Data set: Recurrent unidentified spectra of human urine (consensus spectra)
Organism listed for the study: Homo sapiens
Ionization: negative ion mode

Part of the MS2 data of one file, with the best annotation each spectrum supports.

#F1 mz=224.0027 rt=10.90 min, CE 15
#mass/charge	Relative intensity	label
144.045	1.000	C9H6NO-
178.051	0.069
224.002	0.374	C9H6NO4S- precursor
ID: Likely formula C9H7NO4S ([M-H]-, ion C9H6NO4S-).
Chance of each structure for C9H7NO4S [M-H]-: 8-hydroxyquinoline-5-sulfonic acid, O=S(=O)(O)c1ccc(O)c2ncccc12: 0.13; something else: 0.87

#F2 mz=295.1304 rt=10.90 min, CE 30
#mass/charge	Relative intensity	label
66.035	0.104	C4H4N-
94.030	0.338	C5H4NO-
96.045	0.082	C5H6NO-
124.040	0.622	C6H6NO2-
128.071	0.046	C6H10NO2-
253.119	1.000	C12H17N2O4-
254.123	0.043
295.130	0.318	C14H19N2O5- precursor
ID: Likely formula C14H20N2O5 ([M-H]-, ion C14H19N2O5-). Class: Carboxylic acids and derivatives.
Chance of each structure for C14H20N2O5 [M-H]-: CC(=O)NC(CCCCn1c(C=O)ccc1CO)C(=O)O (in silico): 0.19; something else: 0.81

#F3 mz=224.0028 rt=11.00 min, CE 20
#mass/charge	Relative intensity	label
144.045	1.000	C9H6NO-
224.002	0.078	C9H6NO4S- precursor
ID: Likely formula C9H7NO4S ([M-H]-, ion C9H6NO4S-).
Chance of each structure for C9H7NO4S [M-H]-: 8-hydroxyquinoline-5-sulfonic acid, O=S(=O)(O)c1ccc(O)c2ncccc12: 0.13; something else: 0.87

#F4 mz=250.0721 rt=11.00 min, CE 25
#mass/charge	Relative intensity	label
59.013	0.134	C2H3O2-
61.029	0.045	C2H5O2-
72.992	0.079	C2HO3-
88.040	0.126	C3H6NO2-
101.024	0.226	C4H5O3-
120.045	0.608	C7H6NO-
121.029	1.000	C7H5O2-
122.032	0.066
126.904	0.059
128.035	0.057	C5H6NO3-
132.030	0.289	C4H6NO4-
162.092	0.746	C10H12NO-
163.095	0.059
167.068	0.076
170.082	0.085
171.029	0.064	C7H7O5-
182.082	0.187
188.071	0.166	C11H10NO2-
193.048	0.102
206.082	0.951	C11H12NO3-
207.085	0.108
232.061	0.230	C12H10NO4-
234.961	0.080
250.072	0.464	C12H12NO5- precursor
ID: Likely formula C12H13NO5 ([M-H]-, ion C12H12NO5-). Class: Carboxylic acids and derivatives.
Chance of each structure for C12H13NO5 [M-H]-: 2-(phenylcarbonylamino)pentanedioic acid, O=C(O)CCC(NC(=O)c1ccccc1)C(=O)O: 0.23; O=C(O)CCC(NC=C1C=CC=CC1=O)C(=O)O: 0.05; something else: 0.72

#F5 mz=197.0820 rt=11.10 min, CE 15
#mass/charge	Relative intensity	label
71.014	0.009	C3H3O2-
87.009	0.026	C3H3O3-
89.024	0.034	C3H5O3-
107.050	0.014	C7H7O-
127.051	0.011
135.081	0.012	C9H11O-
140.046	0.006
151.061	0.045
151.076	0.106	C9H11O2-
153.092	0.062	C9H13O2-
154.062	0.008
168.946	0.007
168.982	0.050
179.071	0.032	C10H11O3-
197.082	1.000	C10H13O4- precursor
ID: Ion formula C10H13O4-; adduct and structure open.

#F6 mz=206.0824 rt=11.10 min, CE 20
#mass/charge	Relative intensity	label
79.957	0.072
85.029	0.025	C4H5O2-
118.993	0.059
120.045	0.586	C7H6NO-
161.045	0.024
162.092	0.546	C10H12NO-
162.983	0.239
188.072	0.122	C11H10NO2-
190.998	0.035
206.082	1.000	C11H12NO3- precursor
ID: Ion formula C11H12NO3-; adduct and structure open.

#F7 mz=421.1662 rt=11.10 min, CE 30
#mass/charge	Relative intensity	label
99.045	0.221	C5H7O2-
113.024	0.045	C5H5O3-
130.033	0.077	C5H8NOS-
143.035	0.210	C6H7O4-
146.082	0.291	C6H12NO3-
147.060	0.058	C5H11N2OS-
217.119	0.224	C9H17N2O4-
277.123	1.000	C11H21N2O4S-
376.036	0.043
ID: Ion formula C17H29N2O8S-; adduct and structure open.

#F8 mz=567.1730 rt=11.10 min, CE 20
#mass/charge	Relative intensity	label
113.024	0.134	C5H5O3-
175.024	0.070	C6H7O6-
283.082	1.000	C13H15O7-
ID: Ion formula C26H31O14-; adduct and structure open.

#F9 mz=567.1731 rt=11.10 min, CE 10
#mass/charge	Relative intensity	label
283.082	1.000	C13H15O7-
ID: Ion formula C26H31O14-; adduct and structure open.

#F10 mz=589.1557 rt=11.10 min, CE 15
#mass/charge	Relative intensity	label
113.024	0.029	C5H5O3-
175.025	0.021	C6H7O6-
283.082	0.477	C13H15O7-
589.154	1.000	C26H30NaO14- precursor
ID: Ion formula C26H30NaO14-; adduct and structure open. This ion alone may not settle the call.

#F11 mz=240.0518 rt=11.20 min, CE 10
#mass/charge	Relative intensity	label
152.072	0.137	C8H10NO2-
172.098	0.039
196.061	0.858	C9H10NO4-
240.051	1.000	C10H10NO6- precursor
ID: Ion formula C10H10NO6-; adduct and structure open.

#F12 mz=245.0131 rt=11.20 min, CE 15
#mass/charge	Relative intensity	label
165.056	0.950	C9H9O3-
245.013	1.000	C9H9O6S- precursor
ID: Likely formula C9H10O6S ([M-H]-, ion C9H9O6S-).

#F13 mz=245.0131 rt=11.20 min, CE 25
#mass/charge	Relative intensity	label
165.056	1.000	C9H9O3-
245.013	0.054	C9H9O6S- precursor
ID: Likely formula C9H10O6S ([M-H]-, ion C9H9O6S-).

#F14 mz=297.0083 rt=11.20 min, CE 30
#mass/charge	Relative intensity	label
173.061	0.078	C11H9O2-
217.051	1.000	C12H9O4-
ID: Likely formula C12H10O7S ([M-H]-, ion C12H9O7S-).

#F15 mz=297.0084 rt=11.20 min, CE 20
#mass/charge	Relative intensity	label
217.051	1.000	C12H9O4-
253.145	0.078
297.008	0.528	C12H9O7S- precursor
ID: Likely formula C12H10O7S ([M-H]-, ion C12H9O7S-).

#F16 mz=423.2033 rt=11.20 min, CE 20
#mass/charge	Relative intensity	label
347.186	1.000	C20H27O5-
348.190	0.070
423.202	0.053	C22H31O8- precursor
ID: Ion formula C22H31O8-; adduct and structure open. Class: Steroids and steroid derivatives.

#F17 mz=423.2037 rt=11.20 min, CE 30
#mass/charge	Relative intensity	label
113.024	0.043	C5H5O3-
347.187	1.000	C20H27O5-
ID: Ion formula C22H31O8-; adduct and structure open. Class: Steroids and steroid derivatives.

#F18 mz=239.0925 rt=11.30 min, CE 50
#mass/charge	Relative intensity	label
57.034	0.439	C3H5O-
59.013	0.043	C2H3O2-
66.034	0.042
73.029	0.046	C3H5O2-
78.958	0.041
79.956	0.067
93.034	0.060	C6H5O-
96.959	0.064
101.024	1.000	C4H5O3-
102.027	0.041
108.045	0.079
121.029	0.319	C7H5O2-
122.037	0.407	C7H6O2-•
123.044	0.047	C7H7O2-
126.904	0.398
133.016	0.043
134.036	0.047
152.917	0.056
160.039	0.051
161.060	0.120	C10H9O2-
162.068	0.332	C10H10O2-•
167.917	0.107
170.883	0.047
ID: Ion formula C12H15O5-; adduct and structure open.

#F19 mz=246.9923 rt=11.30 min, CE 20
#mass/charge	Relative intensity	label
167.035	0.095	C8H7O4-
214.966	1.000
246.992	0.208	C8H7O7S- precursor
ID: Likely formula C8H8O7S ([M-H]-, ion C8H7O7S-).
Chance of each structure for C8H8O7S [M-H]-: COC(=O)c1cc(OS(=O)(=O)O)ccc1O (in silico): 0.14; 3,4-dihydroxy-5-methoxycarbonylbenzenesulfonic acid, COC(=O)c1cc(S(=O)(=O)O)cc(O)c1O: 0.06; something else: 0.80

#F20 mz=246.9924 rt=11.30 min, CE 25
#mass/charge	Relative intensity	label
135.009	0.086
167.035	0.121	C8H7O4-
214.965	1.000
246.992	0.064	C8H7O7S- precursor
ID: Likely formula C8H8O7S ([M-H]-, ion C8H7O7S-).
Chance of each structure for C8H8O7S [M-H]-: COC(=O)c1cc(OS(=O)(=O)O)ccc1O (in silico): 0.14; 3,4-dihydroxy-5-methoxycarbonylbenzenesulfonic acid, COC(=O)c1cc(S(=O)(=O)O)cc(O)c1O: 0.06; something else: 0.80

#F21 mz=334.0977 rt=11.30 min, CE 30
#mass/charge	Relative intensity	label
84.045	0.302	C4H6NO-
113.024	0.049	C5H5O3-
127.076	0.911	C7H11O2-
128.035	0.416	C5H6NO3-
162.023	1.000	C5H8NO3S-
171.066	0.507	C8H11O4-
174.956	0.045
205.054	0.306	C8H13O4S-
206.082	0.045	C11H12NO3-
209.093	0.058
267.019	0.050
ID: Ion formula C13H20NO7S-; adduct and structure open. Class: Carboxylic acids and derivatives.

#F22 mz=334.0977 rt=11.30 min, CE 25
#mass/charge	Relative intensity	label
84.045	0.126	C4H6NO-
127.076	0.286	C7H11O2-
128.035	0.353	C5H6NO3-
162.023	1.000	C5H8NO3S-
171.066	0.357	C8H11O4-
205.054	0.382	C8H13O4S-
209.093	0.046
288.022	0.042
ID: Ion formula C13H20NO7S-; adduct and structure open. Class: Carboxylic acids and derivatives.
